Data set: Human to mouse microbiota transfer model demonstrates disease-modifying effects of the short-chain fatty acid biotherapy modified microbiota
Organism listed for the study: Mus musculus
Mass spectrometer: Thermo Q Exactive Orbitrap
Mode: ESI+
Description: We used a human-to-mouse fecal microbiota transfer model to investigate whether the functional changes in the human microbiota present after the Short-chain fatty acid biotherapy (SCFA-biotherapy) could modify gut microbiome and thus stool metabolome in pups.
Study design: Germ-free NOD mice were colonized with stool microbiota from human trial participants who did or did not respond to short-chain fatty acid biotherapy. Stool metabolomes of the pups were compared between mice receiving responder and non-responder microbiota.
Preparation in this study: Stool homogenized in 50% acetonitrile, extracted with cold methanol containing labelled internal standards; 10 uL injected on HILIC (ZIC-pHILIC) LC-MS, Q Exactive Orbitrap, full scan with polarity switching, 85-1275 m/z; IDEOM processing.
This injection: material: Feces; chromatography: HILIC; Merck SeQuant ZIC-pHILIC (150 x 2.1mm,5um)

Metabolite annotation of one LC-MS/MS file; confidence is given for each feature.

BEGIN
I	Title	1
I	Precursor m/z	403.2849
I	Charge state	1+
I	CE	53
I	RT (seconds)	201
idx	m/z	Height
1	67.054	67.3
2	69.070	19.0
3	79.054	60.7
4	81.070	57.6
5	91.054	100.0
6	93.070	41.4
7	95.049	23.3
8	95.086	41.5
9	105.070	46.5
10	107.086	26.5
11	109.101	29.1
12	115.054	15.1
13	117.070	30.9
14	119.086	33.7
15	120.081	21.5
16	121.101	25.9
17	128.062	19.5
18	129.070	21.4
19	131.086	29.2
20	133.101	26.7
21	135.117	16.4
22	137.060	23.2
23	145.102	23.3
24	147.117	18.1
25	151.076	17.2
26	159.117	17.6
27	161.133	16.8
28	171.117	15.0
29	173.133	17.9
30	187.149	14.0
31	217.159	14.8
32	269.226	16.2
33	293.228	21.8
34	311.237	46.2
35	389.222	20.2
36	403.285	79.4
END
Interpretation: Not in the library, but it fragments like Bufalin (CC12CCC(O)CC1CCC1C2CCC2(C)C(c3ccc(=O)oc3)CCC12O) offset by +16.0313 = +CH4. That gives C25H38O4 ([M+H]+). The formula is firmer than the structure.
Peak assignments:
  67.054 C5H7+
  69.070 C5H9+
  79.054 C6H7+
  81.070 C6H9+
  91.054 C7H7+
  93.070 C7H9+
  95.049 C6H7O+
  95.086 C7H11+
  105.070 C8H9+
  107.086 C8H11+
  109.101 C8H13+
  117.070 C9H9+
  119.086 C9H11+
  121.101 C9H13+
  129.070 C10H9+
  131.086 C10H11+
  133.101 C10H13+
  135.117 C10H15+
  145.102 C11H13+
  147.117 C11H15+
  151.076 C9H11O2+
  159.117 C12H15+
  161.133 C12H17+
  171.117 C13H15+
  173.133 C13H17+
  187.149 C14H19+
  403.285 C25H39O4+ precursor

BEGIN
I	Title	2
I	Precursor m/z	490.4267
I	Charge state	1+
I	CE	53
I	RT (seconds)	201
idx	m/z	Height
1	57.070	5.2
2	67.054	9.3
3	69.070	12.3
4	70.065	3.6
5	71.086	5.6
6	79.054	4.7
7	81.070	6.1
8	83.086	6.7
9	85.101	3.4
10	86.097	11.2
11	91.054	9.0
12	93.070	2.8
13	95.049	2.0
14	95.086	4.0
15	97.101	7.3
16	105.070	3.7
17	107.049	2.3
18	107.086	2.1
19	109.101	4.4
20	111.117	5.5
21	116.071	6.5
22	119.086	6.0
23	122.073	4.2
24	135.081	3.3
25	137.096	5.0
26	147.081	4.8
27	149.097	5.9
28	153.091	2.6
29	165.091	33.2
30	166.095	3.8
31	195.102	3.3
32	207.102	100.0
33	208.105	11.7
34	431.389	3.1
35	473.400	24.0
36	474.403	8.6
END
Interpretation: Ion formula C31H56NO3+; adduct and structure open. Class: Prenol lipids.
Peak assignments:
  57.070 C4H9+
  67.054 C5H7+
  69.070 C5H9+
  71.086 C5H11+
  79.054 C6H7+
  81.070 C6H9+
  83.086 C6H11+
  91.054 C7H7+
  95.086 C7H11+
  97.101 C7H13+
  109.101 C8H13+
  111.117 C8H15+
  119.086 C9H11+
  137.096 C9H13O+
  147.081 C10H11O+
  149.097 C10H13O+
  165.091 C10H13O2+
  207.102 C12H15O3+
  473.400 C31H53O3+ loss of NH3

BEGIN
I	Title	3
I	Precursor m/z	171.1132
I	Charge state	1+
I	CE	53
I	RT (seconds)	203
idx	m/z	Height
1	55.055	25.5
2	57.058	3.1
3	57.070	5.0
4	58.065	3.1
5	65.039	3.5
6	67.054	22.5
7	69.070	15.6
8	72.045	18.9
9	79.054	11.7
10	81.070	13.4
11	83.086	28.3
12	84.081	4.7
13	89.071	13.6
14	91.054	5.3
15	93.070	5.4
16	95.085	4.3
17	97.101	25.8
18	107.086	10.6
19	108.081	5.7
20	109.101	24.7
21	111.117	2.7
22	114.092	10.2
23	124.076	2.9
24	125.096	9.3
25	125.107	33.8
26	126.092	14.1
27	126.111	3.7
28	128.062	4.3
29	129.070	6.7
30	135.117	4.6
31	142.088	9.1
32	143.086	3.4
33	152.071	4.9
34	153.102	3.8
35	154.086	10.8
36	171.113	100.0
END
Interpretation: Ion formula C8H15N2O2+; adduct and structure open.
Peak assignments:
  55.055 C4H7+ loss of C4H8N2O2
  57.070 C4H9+ loss of C4H6N2O2
  58.065 C3H8N+ loss of C5H7NO2
  65.039 C5H5+ loss of C3H10N2O2
  67.054 C5H7+ loss of C3H8N2O2
  69.070 C5H9+ loss of C3H6N2O2
  72.045 C3H6NO+ loss of C5H9NO
  79.054 C6H7+ loss of C2H8N2O2
  81.070 C6H9+ loss of C2H6N2O2
  83.086 C6H11+ loss of C2H4N2O2
  84.081 C5H10N+ loss of C3H5NO2
  89.071 C3H9N2O+ loss of C5H6O
  91.054 C7H7+ loss of CH8N2O2
  93.070 C7H9+ loss of CH6N2O2
  95.085 C7H11+ loss of CH4N2O2
  97.101 C7H13+ loss of CH2N2O2
  108.081 C7H10N+ loss of CH5NO2
  114.092 C6H12NO+ loss of C2H3NO
  124.076 C7H10NO+ loss of CH5NO
  125.107 C7H13N2+ loss of CH2O2
  126.092 C7H12NO+ loss of CH3NO
  153.102 C8H13N2O+ loss of H2O
  154.086 C8H12NO2+ loss of NH3
  171.113 C8H15N2O2+ precursor

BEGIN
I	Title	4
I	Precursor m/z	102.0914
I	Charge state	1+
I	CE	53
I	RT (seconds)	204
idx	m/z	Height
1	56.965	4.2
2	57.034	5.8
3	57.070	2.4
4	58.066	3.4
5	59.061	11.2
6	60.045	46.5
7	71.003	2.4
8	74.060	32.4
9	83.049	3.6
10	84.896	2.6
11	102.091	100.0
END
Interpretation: Ion formula C5H12NO+; adduct and structure open.
Peak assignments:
  57.034 C3H5O+ loss of C2H7N
  57.070 C4H9+ loss of CH3NO
  58.066 C3H8N+ loss of C2H4O
  60.045 C2H6NO+ loss of C3H6
  74.060 C3H8NO+ loss of C2H4
  102.091 C5H12NO+ precursor

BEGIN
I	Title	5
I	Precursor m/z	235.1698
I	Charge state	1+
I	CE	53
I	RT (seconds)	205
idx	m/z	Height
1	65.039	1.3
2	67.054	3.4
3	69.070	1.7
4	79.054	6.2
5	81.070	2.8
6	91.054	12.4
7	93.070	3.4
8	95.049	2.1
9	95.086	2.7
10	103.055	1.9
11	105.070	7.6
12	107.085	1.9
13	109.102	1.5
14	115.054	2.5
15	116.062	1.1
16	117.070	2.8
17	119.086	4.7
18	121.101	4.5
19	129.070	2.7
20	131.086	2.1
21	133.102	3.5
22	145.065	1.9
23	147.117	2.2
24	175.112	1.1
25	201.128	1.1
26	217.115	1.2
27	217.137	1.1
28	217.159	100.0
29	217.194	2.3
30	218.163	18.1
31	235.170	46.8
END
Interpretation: Ion formula C15H23O2+; adduct and structure open.
Peak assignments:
  79.054 C6H7+ loss of C9H16O2
  91.054 C7H7+ loss of C8H16O2
  105.070 C8H9+ loss of C7H14O2
  119.086 C9H11+ loss of C6H12O2
  121.101 C9H13+ loss of C6H10O2
  217.159 C15H21O+ loss of H2O
  235.170 C15H23O2+ precursor

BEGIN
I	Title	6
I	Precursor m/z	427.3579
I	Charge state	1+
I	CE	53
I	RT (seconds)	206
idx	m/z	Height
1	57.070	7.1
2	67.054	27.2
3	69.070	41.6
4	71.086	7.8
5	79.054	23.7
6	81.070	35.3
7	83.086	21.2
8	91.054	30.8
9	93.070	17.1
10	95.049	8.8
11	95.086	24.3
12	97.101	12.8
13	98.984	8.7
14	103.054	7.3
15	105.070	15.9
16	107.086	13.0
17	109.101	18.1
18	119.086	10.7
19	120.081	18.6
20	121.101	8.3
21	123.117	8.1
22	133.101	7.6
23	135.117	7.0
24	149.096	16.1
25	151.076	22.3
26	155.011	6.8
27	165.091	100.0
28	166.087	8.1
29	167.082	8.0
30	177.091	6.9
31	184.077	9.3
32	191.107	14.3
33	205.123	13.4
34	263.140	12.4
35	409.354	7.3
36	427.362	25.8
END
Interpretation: Formula only (level 4): ion C29H47O2+; adduct uncertain.
Peak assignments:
  57.070 C4H9+
  67.054 C5H7+
  69.070 C5H9+
  71.086 C5H11+
  79.054 C6H7+
  81.070 C6H9+
  83.086 C6H11+
  91.054 C7H7+
  93.070 C7H9+
  95.049 C6H7O+
  95.086 C7H11+
  97.101 C7H13+
  103.054 C8H7+
  105.070 C8H9+
  107.086 C8H11+
  109.101 C8H13+
  119.086 C9H11+
  121.101 C9H13+
  123.117 C9H15+
  133.101 C10H13+
  135.117 C10H15+
  149.096 C10H13O+
  151.076 C9H11O2+
  165.091 C10H13O2+
  177.091 C11H13O2+
  191.107 C12H15O2+
  205.123 C13H17O2+
  427.362 C29H47O2+ precursor

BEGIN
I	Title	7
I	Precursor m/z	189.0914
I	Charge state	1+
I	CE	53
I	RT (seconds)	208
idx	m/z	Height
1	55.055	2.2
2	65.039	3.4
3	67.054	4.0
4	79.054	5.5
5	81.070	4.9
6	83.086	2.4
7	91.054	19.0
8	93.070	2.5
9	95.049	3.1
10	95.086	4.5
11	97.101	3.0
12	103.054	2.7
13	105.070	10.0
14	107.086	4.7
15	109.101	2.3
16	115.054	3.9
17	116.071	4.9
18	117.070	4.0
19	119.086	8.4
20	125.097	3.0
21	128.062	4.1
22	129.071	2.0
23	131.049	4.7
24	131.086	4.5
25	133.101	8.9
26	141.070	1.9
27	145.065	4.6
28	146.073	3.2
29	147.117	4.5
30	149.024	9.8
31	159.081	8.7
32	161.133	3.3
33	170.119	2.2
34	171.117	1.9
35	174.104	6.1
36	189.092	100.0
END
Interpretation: Ion formula C12H13O2+; adduct and structure open.
Peak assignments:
  55.055 C4H7+ loss of C8H6O2
  65.039 C5H5+ loss of C7H8O2
  67.054 C5H7+ loss of C7H6O2
  79.054 C6H7+ loss of C6H6O2
  81.070 C6H9+ loss of C6H4O2
  91.054 C7H7+ loss of C5H6O2
  93.070 C7H9+ loss of C5H4O2
  95.049 C6H7O+ loss of C6H6O
  103.054 C8H7+ loss of C4H6O2
  105.070 C8H9+ loss of C4H4O2
  107.086 C8H11+ loss of C4H2O2
  115.054 C9H7+ loss of C3H6O2
  117.070 C9H9+ loss of C3H4O2
  119.086 C9H11+ loss of C3H2O2
  128.062 C10H8+•
  129.071 C10H9+ loss of C2H4O2
  131.049 C9H7O+ loss of C3H6O
  131.086 C10H11+ loss of C2H2O2
  133.101 C10H13+ loss of C2O2
  141.070 C11H9+ loss of CH4O2
  145.065 C10H9O+ loss of C2H4O
  146.073 C10H10O+•
  159.081 C11H11O+ loss of CH2O
  189.092 C12H13O2+ precursor

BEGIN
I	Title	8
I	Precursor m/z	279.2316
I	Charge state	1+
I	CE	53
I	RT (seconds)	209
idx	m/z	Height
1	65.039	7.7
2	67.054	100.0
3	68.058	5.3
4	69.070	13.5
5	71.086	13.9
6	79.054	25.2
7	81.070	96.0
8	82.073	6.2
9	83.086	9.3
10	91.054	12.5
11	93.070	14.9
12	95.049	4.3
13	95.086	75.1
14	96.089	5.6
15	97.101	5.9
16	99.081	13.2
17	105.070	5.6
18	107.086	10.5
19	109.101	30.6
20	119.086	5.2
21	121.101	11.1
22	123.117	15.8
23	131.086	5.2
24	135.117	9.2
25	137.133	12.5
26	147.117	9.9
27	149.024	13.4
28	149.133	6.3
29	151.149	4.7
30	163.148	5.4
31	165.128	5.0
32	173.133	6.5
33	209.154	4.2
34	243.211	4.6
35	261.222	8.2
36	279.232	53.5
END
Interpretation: Ion formula C18H31O2+; adduct and structure open. Class: Fatty Acyls. May be an in-source fragment.
Peak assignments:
  65.039 C5H5+
  67.054 C5H7+
  69.070 C5H9+
  71.086 C5H11+
  79.054 C6H7+
  81.070 C6H9+ loss of C12H22O2
  83.086 C6H11+ loss of C12H20O2
  91.054 C7H7+ loss of C11H24O2
  93.070 C7H9+ loss of C11H22O2
  95.049 C6H7O+ loss of C12H24O
  95.086 C7H11+ loss of C11H20O2
  97.101 C7H13+ loss of C11H18O2
  99.081 C6H11O+ loss of C12H20O
  105.070 C8H9+ loss of C10H22O2
  107.086 C8H11+ loss of C10H20O2
  109.101 C8H13+ loss of C10H18O2
  119.086 C9H11+ loss of C9H20O2
  121.101 C9H13+ loss of C9H18O2
  123.117 C9H15+ loss of C9H16O2
  131.086 C10H11+ loss of C8H20O2
  135.117 C10H15+ loss of C8H16O2
  137.133 C10H17+ loss of C8H14O2
  147.117 C11H15+ loss of C7H16O2
  149.133 C11H17+ loss of C7H14O2
  151.149 C11H19+ loss of C7H12O2
  163.148 C12H19+ loss of C6H12O2
  165.128 C11H17O+ loss of C7H14O
  209.154 C13H21O2+ loss of C5H10
  243.211 C18H27+ loss of 2 H2O
  261.222 C18H29O+ loss of H2O
  279.232 C18H31O2+ precursor

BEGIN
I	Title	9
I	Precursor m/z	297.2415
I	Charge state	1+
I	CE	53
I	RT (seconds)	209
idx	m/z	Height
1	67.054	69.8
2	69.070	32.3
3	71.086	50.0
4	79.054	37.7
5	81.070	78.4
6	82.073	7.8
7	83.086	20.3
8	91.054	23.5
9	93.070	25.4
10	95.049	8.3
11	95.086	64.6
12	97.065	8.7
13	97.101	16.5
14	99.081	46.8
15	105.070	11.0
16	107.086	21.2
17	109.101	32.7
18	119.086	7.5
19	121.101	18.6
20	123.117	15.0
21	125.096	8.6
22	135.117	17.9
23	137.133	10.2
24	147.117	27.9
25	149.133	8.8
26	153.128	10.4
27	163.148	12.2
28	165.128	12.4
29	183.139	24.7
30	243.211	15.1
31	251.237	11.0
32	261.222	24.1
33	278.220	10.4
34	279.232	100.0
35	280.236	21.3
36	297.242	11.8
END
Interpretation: Ion formula C18H33O3+; adduct and structure open.
Peak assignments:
  67.054 C5H7+
  69.070 C5H9+
  71.086 C5H11+
  79.054 C6H7+
  81.070 C6H9+
  83.086 C6H11+
  91.054 C7H7+
  93.070 C7H9+
  95.049 C6H7O+
  95.086 C7H11+
  97.065 C6H9O+
  97.101 C7H13+
  99.081 C6H11O+ loss of C12H22O2
  105.070 C8H9+ loss of C10H24O3
  107.086 C8H11+ loss of C10H22O3
  109.101 C8H13+ loss of C10H20O3
  119.086 C9H11+ loss of C9H22O3
  121.101 C9H13+ loss of C9H20O3
  123.117 C9H15+ loss of C9H18O3
  125.096 C8H13O+ loss of C10H20O2
  135.117 C10H15+ loss of C8H18O3
  137.133 C10H17+ loss of C8H16O3
  147.117 C11H15+ loss of C7H18O3
  149.133 C11H17+ loss of C7H16O3
  153.128 C10H17O+ loss of C8H16O2
  163.148 C12H19+ loss of C6H14O3
  165.128 C11H17O+ loss of C7H16O2
  183.139 C11H19O2+ loss of C7H14O
  243.211 C18H27+ loss of 3 H2O
  251.237 C17H31O+ loss of CH2O2
  261.222 C18H29O+ loss of 2 H2O
  279.232 C18H31O2+ loss of H2O
  297.242 C18H33O3+ precursor

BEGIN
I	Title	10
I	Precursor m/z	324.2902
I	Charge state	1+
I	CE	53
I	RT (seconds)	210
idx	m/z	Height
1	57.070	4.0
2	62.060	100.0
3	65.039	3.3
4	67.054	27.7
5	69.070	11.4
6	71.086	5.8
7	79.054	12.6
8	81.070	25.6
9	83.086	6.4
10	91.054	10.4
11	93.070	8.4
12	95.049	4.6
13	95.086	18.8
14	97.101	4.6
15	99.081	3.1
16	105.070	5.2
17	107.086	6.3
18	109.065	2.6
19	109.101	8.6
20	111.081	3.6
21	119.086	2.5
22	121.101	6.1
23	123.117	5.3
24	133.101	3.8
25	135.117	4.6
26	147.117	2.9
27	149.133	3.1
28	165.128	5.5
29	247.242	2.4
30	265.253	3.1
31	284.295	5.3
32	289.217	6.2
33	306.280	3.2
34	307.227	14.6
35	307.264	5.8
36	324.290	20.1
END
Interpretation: Lipid NAE 18:2 (C20H37NO2, [M+H]+); chains and positions are not fixed.
Peak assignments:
  62.060 C2H8NO+
  67.054 C5H7+
  69.070 C5H9+
  71.086 C5H11+
  79.054 C6H7+
  81.070 C6H9+
  83.086 C6H11+
  91.054 C7H7+
  93.070 C7H9+
  95.049 C6H7O+
  95.086 C7H11+
  97.101 C7H13+
  105.070 C8H9+
  107.086 C8H11+
  109.101 C8H13+
  121.101 C9H13+
  123.117 C9H15+
  135.117 C10H15+ loss of C10H23NO2
  165.128 C11H17O+ loss of C9H21NO
  307.264 C20H35O2+ loss of NH3
  324.290 C20H38NO2+ precursor

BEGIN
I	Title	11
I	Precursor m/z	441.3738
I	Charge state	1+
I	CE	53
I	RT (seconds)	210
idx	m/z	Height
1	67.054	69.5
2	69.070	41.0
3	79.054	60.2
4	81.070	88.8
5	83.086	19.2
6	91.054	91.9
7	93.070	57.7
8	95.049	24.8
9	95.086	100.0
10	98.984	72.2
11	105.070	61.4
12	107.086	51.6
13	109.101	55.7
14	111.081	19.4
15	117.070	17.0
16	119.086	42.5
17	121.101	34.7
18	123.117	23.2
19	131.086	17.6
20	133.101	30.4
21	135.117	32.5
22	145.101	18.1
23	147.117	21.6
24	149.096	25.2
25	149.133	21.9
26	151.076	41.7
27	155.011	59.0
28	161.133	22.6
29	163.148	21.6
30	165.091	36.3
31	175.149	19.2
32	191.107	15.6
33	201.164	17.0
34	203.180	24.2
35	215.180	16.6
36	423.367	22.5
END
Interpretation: The ion is best explained as C30H49O2+.
Peak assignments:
  67.054 C5H7+
  69.070 C5H9+
  79.054 C6H7+
  81.070 C6H9+
  83.086 C6H11+
  91.054 C7H7+
  93.070 C7H9+
  95.049 C6H7O+
  95.086 C7H11+
  105.070 C8H9+
  107.086 C8H11+
  109.101 C8H13+
  111.081 C7H11O+
  117.070 C9H9+
  119.086 C9H11+
  121.101 C9H13+
  123.117 C9H15+
  131.086 C10H11+
  133.101 C10H13+
  135.117 C10H15+
  145.101 C11H13+
  147.117 C11H15+
  149.096 C10H13O+
  149.133 C11H17+
  151.076 C9H11O2+
  161.133 C12H17+
  163.148 C12H19+
  165.091 C10H13O2+
  175.149 C13H19+
  191.107 C12H15O2+
  201.164 C15H21+
  203.180 C15H23+
  215.180 C16H23+

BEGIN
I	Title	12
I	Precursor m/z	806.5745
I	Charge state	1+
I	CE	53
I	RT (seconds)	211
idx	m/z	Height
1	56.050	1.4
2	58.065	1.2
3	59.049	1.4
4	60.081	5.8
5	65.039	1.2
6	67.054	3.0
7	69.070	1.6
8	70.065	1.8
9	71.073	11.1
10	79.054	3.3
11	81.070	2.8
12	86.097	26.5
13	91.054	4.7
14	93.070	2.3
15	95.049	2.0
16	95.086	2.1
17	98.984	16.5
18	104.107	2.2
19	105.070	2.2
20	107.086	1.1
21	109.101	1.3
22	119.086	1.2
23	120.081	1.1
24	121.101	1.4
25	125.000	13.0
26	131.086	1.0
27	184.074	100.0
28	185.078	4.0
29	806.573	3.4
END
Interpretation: [M+H]+ of PC 38:6, C46H80NO8P (rule-based lipid annotation).
Peak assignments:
  60.081 C3H10N+
  86.097 C5H12N+
  91.054 C7H7+
  98.984 H4O4P+
  125.000 C2H6O4P+
  184.074 C5H15NO4P+
  806.573 C46H81NO8P+ precursor

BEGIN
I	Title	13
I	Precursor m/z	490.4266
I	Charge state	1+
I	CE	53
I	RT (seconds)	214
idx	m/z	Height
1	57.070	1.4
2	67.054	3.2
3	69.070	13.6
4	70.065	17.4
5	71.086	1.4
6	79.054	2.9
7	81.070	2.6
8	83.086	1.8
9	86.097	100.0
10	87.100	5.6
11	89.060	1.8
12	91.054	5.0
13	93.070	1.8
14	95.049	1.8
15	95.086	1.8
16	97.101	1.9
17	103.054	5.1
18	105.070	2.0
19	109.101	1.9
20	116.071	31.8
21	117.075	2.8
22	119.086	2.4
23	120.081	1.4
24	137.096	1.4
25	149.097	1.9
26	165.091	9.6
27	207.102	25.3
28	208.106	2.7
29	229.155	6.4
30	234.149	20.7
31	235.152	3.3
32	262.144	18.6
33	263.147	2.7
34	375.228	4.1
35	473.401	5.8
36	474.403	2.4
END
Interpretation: Ion formula C31H56NO3+; adduct and structure open.
Peak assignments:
  69.070 C5H9+
  91.054 C7H7+
  103.054 C8H7+
  165.091 C10H13O2+
  207.102 C12H15O3+
  234.149 C14H20NO2+
  473.401 C31H53O3+ loss of NH3

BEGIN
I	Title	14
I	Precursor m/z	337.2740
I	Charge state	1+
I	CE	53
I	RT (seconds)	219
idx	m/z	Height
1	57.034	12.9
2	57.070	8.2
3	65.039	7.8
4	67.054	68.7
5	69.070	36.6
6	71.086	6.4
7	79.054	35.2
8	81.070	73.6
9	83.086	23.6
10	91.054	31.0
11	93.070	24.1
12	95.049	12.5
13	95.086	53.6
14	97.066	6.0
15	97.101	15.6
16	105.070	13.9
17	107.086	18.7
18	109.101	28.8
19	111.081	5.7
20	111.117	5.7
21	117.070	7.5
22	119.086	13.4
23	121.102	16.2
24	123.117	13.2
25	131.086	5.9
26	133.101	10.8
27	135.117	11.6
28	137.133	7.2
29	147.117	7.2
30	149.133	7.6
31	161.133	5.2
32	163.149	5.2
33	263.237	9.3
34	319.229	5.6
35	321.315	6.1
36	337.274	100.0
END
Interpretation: Ion formula C21H37O3+; adduct and structure open.
Peak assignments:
  57.034 C3H5O+
  57.070 C4H9+
  65.039 C5H5+
  67.054 C5H7+
  69.070 C5H9+
  71.086 C5H11+
  79.054 C6H7+
  81.070 C6H9+
  83.086 C6H11+
  91.054 C7H7+
  93.070 C7H9+
  95.049 C6H7O+
  95.086 C7H11+
  97.066 C6H9O+
  97.101 C7H13+
  105.070 C8H9+
  107.086 C8H11+
  109.101 C8H13+
  111.081 C7H11O+
  111.117 C8H15+
  117.070 C9H9+
  119.086 C9H11+
  121.102 C9H13+
  123.117 C9H15+
  131.086 C10H11+
  133.101 C10H13+
  135.117 C10H15+
  137.133 C10H17+
  147.117 C11H15+ loss of C10H22O3
  149.133 C11H17+ loss of C10H20O3
  161.133 C12H17+ loss of C9H20O3
  163.149 C12H19+ loss of C9H18O3
  263.237 C18H31O+ loss of C3H6O2
  337.274 C21H37O3+ precursor

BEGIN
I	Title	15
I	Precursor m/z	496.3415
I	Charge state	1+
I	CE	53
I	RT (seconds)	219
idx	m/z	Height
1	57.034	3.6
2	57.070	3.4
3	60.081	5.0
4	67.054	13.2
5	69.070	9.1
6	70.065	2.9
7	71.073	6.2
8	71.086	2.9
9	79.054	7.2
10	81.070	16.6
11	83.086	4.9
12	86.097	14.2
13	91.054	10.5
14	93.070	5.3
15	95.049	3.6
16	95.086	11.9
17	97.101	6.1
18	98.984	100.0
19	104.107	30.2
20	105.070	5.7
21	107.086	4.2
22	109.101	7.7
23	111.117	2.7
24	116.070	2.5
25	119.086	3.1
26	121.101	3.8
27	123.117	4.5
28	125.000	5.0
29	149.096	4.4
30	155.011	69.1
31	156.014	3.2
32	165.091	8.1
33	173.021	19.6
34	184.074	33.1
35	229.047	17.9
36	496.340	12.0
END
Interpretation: Ion formula C24H51NO7P+; adduct and structure open. Class: Glycerophospholipids.
Peak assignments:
  60.081 C3H10N+
  67.054 C5H7+
  69.070 C5H9+
  79.054 C6H7+
  81.070 C6H9+
  83.086 C6H11+
  86.097 C5H12N+
  91.054 C7H7+
  93.070 C7H9+
  95.086 C7H11+
  97.101 C7H13+
  98.984 H4O4P+
  104.107 C5H14NO+
  105.070 C8H9+
  107.086 C8H11+
  109.101 C8H13+
  123.117 C9H15+
  125.000 C2H6O4P+
  149.096 C10H13O+
  155.011 C3H8O5P+
  165.091 C10H13O2+
  173.021 C3H10O6P+
  184.074 C5H15NO4P+
  229.047 C6H14O7P+
  496.340 C24H51NO7P+ precursor

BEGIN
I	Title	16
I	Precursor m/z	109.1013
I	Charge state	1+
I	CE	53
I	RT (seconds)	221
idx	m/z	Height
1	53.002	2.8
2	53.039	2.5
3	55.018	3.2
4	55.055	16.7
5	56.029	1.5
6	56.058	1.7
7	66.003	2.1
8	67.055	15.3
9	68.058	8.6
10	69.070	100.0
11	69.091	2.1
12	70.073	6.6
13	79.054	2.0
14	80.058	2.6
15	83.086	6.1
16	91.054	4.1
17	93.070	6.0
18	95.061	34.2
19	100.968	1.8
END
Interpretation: Ion formula C8H13+; adduct and structure open.
Peak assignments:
  55.055 C4H7+ loss of C4H6
  67.055 C5H7+ loss of C3H6
  69.070 C5H9+ loss of C3H4
  83.086 C6H11+ loss of C2H2
  93.070 C7H9+ loss of CH4

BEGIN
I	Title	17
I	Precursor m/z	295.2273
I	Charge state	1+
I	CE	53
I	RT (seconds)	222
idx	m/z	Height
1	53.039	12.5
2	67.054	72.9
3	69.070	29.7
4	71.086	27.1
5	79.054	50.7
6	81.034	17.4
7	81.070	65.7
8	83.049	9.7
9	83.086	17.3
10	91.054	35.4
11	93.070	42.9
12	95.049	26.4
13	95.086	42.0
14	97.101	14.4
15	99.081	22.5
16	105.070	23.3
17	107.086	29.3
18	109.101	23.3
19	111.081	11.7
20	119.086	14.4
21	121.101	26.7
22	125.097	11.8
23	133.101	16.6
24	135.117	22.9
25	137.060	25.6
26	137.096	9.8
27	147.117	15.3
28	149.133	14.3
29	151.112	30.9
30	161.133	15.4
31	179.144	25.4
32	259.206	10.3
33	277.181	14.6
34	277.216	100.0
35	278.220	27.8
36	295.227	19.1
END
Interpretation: Ion formula C18H31O3+; adduct and structure open.
Peak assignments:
  53.039 C4H5+
  67.054 C5H7+
  69.070 C5H9+
  71.086 C5H11+
  79.054 C6H7+
  81.034 C5H5O+
  81.070 C6H9+
  83.049 C5H7O+
  83.086 C6H11+
  91.054 C7H7+
  93.070 C7H9+
  95.049 C6H7O+
  95.086 C7H11+
  97.101 C7H13+ loss of C11H18O3
  99.081 C6H11O+ loss of C12H20O2
  105.070 C8H9+ loss of C10H22O3
  107.086 C8H11+ loss of C10H20O3
  109.101 C8H13+ loss of C10H18O3
  111.081 C7H11O+ loss of C11H20O2
  119.086 C9H11+ loss of C9H20O3
  121.101 C9H13+ loss of C9H18O3
  125.097 C8H13O+ loss of C10H18O2
  133.101 C10H13+ loss of C8H18O3
  135.117 C10H15+ loss of C8H16O3
  137.060 C8H9O2+ loss of C10H22O
  137.096 C9H13O+ loss of C9H18O2
  147.117 C11H15+ loss of C7H16O3
  149.133 C11H17+ loss of C7H14O3
  151.112 C10H15O+ loss of C8H16O2
  161.133 C12H17+ loss of C6H14O3
  179.144 C12H19O+ loss of C6H12O2
  259.206 C18H27O+ loss of 2 H2O
  277.216 C18H29O2+ loss of H2O
  295.227 C18H31O3+ precursor

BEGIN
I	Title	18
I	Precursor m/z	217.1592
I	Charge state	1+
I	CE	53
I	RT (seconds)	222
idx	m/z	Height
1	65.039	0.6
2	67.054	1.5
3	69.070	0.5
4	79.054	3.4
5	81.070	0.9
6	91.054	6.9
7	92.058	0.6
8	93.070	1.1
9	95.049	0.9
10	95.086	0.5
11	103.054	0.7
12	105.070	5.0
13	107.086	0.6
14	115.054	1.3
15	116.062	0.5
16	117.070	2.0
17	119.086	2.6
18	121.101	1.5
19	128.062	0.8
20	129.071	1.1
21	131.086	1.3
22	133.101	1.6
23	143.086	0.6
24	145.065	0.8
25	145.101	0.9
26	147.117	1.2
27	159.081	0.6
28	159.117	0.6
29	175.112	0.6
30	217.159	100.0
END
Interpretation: Ion formula C15H21O+; adduct and structure open.
Peak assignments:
  65.039 C5H5+ loss of C10H16O
  67.054 C5H7+ loss of C10H14O
  69.070 C5H9+ loss of C10H12O
  79.054 C6H7+ loss of C9H14O
  81.070 C6H9+ loss of C9H12O
  91.054 C7H7+ loss of C8H14O
  93.070 C7H9+ loss of C8H12O
  95.049 C6H7O+ loss of C9H14
  95.086 C7H11+ loss of C8H10O
  103.054 C8H7+ loss of C7H14O
  105.070 C8H9+ loss of C7H12O
  107.086 C8H11+ loss of C7H10O
  115.054 C9H7+ loss of C6H14O
  117.070 C9H9+ loss of C6H12O
  119.086 C9H11+ loss of C6H10O
  121.101 C9H13+ loss of C6H8O
  128.062 C10H8+•
  129.071 C10H9+ loss of C5H12O
  131.086 C10H11+ loss of C5H10O
  133.101 C10H13+ loss of C5H8O
  143.086 C11H11+ loss of C4H10O
  145.065 C10H9O+ loss of C5H12
  145.101 C11H13+ loss of C4H8O
  147.117 C11H15+ loss of C4H6O
  159.081 C11H11O+ loss of C4H10
  159.117 C12H15+ loss of C3H6O
  175.112 C12H15O+ loss of C3H6
  217.159 C15H21O+ precursor
